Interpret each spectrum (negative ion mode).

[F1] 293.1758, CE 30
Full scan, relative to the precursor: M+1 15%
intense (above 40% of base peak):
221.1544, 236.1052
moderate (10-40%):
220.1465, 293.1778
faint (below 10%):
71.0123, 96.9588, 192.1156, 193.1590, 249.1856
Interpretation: No annotation. Elutes at 743 s.

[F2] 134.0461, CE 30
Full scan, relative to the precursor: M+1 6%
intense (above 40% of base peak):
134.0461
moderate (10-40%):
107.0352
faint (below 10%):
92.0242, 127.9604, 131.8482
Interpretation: Ion formula C4H8NO4-; adduct and structure open. Elutes at 743 s.
Peak formulas, by exact mass: 107.0352: C3H7O4- (HCN lost); 134.0461: C4H8NO4- (precursor)

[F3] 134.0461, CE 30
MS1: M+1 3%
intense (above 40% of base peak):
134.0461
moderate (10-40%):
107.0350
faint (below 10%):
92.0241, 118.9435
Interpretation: Ion formula C4H8NO4-; adduct and structure open. Elutes at 746 s.
Peak formulas, by exact mass: 107.0350: C3H7O4- (HCN lost); 134.0461: C4H8NO4- (precursor)

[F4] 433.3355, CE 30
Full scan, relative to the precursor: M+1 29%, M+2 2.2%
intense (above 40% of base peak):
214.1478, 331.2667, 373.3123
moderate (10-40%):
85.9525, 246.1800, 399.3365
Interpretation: Unassigned. Elutes at 751 s.

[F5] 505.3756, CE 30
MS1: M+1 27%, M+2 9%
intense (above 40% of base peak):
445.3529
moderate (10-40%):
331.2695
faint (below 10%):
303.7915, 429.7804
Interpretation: Ion formula C27H53O8-; adduct and structure open. Elutes at 758 s.
Peak formulas, by exact mass: 445.3529: C25H49O6- (C2H4O2 lost)

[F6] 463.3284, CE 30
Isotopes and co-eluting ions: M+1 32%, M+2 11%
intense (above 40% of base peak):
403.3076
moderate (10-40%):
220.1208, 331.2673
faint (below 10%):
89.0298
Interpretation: Ion formula C24H47O8-; adduct and structure open. Likely class: Fatty Acyls. Elutes at 759 s.
Peak formulas, by exact mass: 403.3076: C22H43O6- (C2H4O2 lost)

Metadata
Species: Homo sapiens
Acquired on: Thermo Q Exactive HF hybrid Orbitrap
Material: iPSC-derived cardiomyocytes
Mass range: lowmz
Time: 6 days
Treatment: fatty acid supplementation
Genotype: HADHA knockout
Method: reversed phase C18, negative mode
Project: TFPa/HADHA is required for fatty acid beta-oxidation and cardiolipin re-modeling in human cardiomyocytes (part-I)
